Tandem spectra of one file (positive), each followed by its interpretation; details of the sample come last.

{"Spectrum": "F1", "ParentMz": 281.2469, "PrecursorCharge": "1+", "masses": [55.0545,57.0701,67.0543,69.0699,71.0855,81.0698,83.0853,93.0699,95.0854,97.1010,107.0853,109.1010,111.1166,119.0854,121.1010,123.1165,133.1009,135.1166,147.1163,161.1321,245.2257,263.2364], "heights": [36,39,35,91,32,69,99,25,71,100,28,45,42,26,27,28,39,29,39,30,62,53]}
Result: Ion formula C18H33O2+; adduct and structure open. Likely class: Fatty Acyls. Elutes at 102 s.

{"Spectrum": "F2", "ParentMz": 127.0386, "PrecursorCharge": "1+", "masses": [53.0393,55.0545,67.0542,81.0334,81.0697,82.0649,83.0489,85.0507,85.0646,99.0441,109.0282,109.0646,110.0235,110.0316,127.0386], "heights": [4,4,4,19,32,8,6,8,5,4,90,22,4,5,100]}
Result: Ion formula C6H7O3+; adduct and structure open. Elutes at 121 s.

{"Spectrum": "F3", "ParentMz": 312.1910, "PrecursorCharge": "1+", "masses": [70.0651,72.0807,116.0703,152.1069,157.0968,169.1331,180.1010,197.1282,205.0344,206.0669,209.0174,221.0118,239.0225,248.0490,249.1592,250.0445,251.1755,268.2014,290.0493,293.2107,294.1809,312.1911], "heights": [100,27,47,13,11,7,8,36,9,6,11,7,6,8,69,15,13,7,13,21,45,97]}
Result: Best ion formula, uncertain: C15H26N3O4+. Elutes at 97 s.

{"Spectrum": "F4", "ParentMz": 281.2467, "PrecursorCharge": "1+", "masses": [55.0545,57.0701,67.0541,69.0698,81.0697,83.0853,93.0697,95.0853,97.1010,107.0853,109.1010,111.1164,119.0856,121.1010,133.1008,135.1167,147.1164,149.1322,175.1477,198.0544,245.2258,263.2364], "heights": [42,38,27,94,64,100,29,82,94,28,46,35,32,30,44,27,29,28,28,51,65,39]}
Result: Ion formula C18H33O2+; adduct and structure open. Likely class: Fatty Acyls. Elutes at 113 s.

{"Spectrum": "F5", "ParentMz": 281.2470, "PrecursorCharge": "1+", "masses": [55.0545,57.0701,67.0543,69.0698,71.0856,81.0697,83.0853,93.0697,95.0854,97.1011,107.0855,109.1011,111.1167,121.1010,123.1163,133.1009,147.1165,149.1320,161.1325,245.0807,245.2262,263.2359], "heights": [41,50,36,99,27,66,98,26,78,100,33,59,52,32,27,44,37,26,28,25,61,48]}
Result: Ion formula C18H33O2+; adduct and structure open. Likely class: Fatty Acyls. Elutes at 88 s.

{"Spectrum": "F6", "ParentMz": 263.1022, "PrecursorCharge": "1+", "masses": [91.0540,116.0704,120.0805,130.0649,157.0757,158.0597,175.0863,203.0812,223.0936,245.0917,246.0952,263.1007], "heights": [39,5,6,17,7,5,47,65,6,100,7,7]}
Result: Likely formula C13H14N2O4 ([M+H]+, ion C13H15N2O4+). Likely class: Carboxylic acids and derivatives. Elutes at 99 s.
Possible structures for C13H14N2O4 [M+H]+ (probability): 0.46 O=C(O)CC1NC(=O)C(Cc2ccccc2)NC1=O; 0.54 not listed

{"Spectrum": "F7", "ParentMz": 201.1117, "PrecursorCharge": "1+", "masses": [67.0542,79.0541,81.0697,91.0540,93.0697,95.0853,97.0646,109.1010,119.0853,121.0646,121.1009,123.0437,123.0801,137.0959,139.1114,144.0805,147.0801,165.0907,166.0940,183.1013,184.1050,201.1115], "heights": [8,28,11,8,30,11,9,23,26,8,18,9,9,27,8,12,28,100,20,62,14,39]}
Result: Ion formula C10H17O4+; adduct and structure open. Elutes at 92 s.

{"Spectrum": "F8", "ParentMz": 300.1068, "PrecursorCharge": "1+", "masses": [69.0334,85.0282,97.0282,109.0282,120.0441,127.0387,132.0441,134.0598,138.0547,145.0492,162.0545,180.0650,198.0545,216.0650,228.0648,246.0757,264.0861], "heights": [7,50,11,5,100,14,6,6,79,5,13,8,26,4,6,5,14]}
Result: Likely formula C13H17NO7 ([M+H]+, ion C13H18NO7+). Elutes at 115 s.
Possible structures for C13H17NO7 [M+H]+ (probability): 0.36 O=C(O)c1ccccc1NC1OC(CO)C(O)C(O)C1O; 0.05 anthraniloyl-O-glucose, Nc1ccccc1C(=O)OC1OC(CO)C(O)C(O)C1O; 0.59 not listed

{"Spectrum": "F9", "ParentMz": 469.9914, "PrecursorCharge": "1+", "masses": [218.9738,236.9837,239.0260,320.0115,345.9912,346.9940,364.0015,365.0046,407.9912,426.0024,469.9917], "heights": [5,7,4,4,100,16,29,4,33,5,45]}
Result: Unknown. Elutes at 107 s.

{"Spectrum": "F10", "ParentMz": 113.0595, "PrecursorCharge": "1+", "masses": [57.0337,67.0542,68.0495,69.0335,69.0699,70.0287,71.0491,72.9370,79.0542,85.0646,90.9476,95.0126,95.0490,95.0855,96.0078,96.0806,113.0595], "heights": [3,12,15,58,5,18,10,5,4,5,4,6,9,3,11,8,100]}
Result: Ion formula C6H9O2+; adduct and structure open. Elutes at 99 s.
Possible structures for C6H10O3 [M+H-H2O]+ (probability): 0.14 (Hydroxyethyl)methacrylate, C=C(C)C(=O)OCCO; 0.86 not listed

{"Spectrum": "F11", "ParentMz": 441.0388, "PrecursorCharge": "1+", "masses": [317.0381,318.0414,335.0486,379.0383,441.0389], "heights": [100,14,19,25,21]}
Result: Unknown. Elutes at 101 s.

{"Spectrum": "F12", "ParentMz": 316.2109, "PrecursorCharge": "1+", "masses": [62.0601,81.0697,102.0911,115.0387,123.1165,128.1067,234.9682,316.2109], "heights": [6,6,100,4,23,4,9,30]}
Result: Likely formula C16H29NO5 ([M+H]+, ion C16H30NO5+). Likely class: Fatty Acyls. Elutes at 120 s.
Possible structures for C16H29NO5 [M+H]+ (probability): 0.11 COC(=O)CCC(=O)OCCN1C(C)(C)CC(O)CC1(C)C; 0.03 CC1(C)CC(OC(=O)CCCC(=O)O)CC(C)(C)N1CCO (in silico); 0.03 COC(=O)CCC(=O)OC1CC(C)(C)N(CCO)C(C)(C)C1 (in silico); 0.83 not listed

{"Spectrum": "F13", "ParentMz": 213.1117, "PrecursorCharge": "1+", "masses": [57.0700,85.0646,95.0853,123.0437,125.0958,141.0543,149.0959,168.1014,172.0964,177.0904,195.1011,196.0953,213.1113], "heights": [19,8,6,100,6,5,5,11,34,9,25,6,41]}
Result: Likely formula C11H16O4 ([M+H]+, ion C11H17O4+). Elutes at 113 s.

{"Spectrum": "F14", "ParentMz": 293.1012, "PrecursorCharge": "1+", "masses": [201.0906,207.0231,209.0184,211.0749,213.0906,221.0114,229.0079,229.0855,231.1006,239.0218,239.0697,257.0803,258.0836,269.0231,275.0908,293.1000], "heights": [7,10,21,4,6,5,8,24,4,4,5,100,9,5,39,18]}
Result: Level 3: C15H16O6 | [M+H]+ | Altenuene or isomer | O=C1OC2(C)CC(O)C(O)C=C2c2cc(OC)cc(O)c21. (Organoheterocyclic compounds / Benzopyrans). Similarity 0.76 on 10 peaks. Elutes at 95 s.

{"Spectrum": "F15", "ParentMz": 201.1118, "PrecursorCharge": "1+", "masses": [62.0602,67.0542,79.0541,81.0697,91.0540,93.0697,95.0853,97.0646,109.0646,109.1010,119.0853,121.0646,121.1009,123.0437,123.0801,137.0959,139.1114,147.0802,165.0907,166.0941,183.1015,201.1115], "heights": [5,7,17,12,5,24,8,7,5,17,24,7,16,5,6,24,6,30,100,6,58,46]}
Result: Ion formula C10H17O4+; adduct and structure open. Elutes at 103 s.

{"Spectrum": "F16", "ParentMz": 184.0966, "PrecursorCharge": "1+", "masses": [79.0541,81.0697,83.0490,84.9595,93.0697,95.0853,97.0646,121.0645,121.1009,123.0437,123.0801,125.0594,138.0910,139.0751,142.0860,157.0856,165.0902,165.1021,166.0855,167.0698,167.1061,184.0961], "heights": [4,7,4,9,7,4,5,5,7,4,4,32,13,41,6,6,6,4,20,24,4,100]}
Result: Likely formula C9H13NO3 ([M+H]+, ion C9H14NO3+). Elutes at 89 s.
Possible structures for C9H13NO3 [M+H]+ (probability): 0.20 3-Aipta, CC(=O)C1=C(O)C(C(C)C)NC1=O; 0.80 not listed

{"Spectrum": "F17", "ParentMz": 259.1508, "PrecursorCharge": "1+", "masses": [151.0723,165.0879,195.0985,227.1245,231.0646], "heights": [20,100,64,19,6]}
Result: Likely formula C9H18N6O3 ([M+H]+, ion C9H19N6O3+). Likely class: Triazines. Elutes at 90 s.
Possible structures for C9H18N6O3 [M+H]+ (probability): 0.45 COCNc1nc(NCOC)nc(NCOC)n1; 0.24 COCNc1nc(N)nc(N(COC)COC)n1; 0.31 not listed

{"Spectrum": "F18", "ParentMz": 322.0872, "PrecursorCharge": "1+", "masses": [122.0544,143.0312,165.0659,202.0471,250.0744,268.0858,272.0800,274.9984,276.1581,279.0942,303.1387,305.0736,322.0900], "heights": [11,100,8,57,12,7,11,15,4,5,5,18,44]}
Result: Likely formula C13H17NO7 ([M+Na]+, ion C13H17NNaO7+). Elutes at 121 s.
Possible structures for C13H17NO7 [M+Na]+ (probability): 0.11 O=CC(Nc1ccc(C(=O)O)cc1)C(O)C(O)C(O)CO (in silico); 0.04 Nc1ccc(C(=O)OC(C=O)C(O)C(O)C(O)CO)cc1; 0.03 O=C(O)c1ccccc1NC1OC(CO)C(O)C(O)C1O; 0.82 not listed

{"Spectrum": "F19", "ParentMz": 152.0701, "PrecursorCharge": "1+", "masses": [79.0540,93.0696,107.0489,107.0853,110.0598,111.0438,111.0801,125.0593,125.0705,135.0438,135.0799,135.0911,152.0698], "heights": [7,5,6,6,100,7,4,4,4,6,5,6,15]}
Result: Likely formula C8H9NO2 ([M+H]+, ion C8H10NO2+). Elutes at 108 s.
Possible structures for C8H9NO2 [M+H]+ (probability): 0.35 Acetaminophen, CC(=O)Nc1ccc(O)cc1; 0.07 3-Acetamidophenol, CC(=O)Nc1cccc(O)c1; 0.58 not listed

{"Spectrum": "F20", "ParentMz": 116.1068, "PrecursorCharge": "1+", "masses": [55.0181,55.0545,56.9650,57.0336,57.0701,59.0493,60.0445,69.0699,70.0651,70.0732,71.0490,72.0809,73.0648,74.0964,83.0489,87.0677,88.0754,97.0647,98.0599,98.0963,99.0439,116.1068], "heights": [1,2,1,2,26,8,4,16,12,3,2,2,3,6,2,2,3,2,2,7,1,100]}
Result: Ion formula C6H14NO+; adduct and structure open. Elutes at 98 s.

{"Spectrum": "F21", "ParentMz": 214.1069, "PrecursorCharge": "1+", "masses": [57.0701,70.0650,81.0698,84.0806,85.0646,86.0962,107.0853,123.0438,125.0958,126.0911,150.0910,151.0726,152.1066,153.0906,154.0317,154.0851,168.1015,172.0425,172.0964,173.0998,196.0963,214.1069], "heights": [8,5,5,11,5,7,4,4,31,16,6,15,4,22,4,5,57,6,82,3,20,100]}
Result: Ion formula C10H16NO4+; adduct and structure open. Elutes at 93 s.

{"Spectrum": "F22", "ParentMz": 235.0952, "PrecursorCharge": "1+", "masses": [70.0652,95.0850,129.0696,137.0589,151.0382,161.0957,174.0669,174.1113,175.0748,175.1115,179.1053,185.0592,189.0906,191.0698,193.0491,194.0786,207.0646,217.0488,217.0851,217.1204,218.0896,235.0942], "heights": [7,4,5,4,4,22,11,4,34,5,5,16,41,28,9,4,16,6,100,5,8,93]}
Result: Unknown. Elutes at 112 s.

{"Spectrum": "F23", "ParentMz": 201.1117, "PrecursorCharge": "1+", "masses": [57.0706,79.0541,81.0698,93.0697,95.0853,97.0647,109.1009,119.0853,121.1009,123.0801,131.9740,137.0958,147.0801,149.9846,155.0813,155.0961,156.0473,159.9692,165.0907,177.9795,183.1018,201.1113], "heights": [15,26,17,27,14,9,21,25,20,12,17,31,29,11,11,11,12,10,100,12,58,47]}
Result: Ion formula C10H17O4+; adduct and structure open. Elutes at 114 s.

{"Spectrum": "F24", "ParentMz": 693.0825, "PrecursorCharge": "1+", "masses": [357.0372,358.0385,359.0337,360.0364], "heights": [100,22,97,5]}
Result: Not annotated. Elutes at 106 s.

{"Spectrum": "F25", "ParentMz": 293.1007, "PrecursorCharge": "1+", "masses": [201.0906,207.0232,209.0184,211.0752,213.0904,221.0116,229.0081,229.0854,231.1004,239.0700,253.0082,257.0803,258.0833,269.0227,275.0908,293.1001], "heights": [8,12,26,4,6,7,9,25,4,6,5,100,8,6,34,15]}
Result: Level 3: C15H16O6 | [M+H]+ | Altenuene or isomer | C12=CC(O)C(O)CC1(C)OC(=O)c1c(O)cc(OC)cc12. Compound class: Benzopyrans. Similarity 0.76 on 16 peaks. Elutes at 106 s.

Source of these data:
Species: Alternaria
Mass spectrometer: Q Exactive
Study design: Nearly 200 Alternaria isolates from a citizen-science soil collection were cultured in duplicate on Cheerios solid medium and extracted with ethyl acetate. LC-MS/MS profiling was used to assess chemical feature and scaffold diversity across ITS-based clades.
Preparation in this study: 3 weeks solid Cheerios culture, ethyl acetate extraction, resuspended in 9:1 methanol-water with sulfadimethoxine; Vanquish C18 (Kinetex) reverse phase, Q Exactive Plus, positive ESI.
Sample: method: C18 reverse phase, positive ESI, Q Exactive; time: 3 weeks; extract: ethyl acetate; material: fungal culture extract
Study: Chemical and Genetic Fungal Diversity
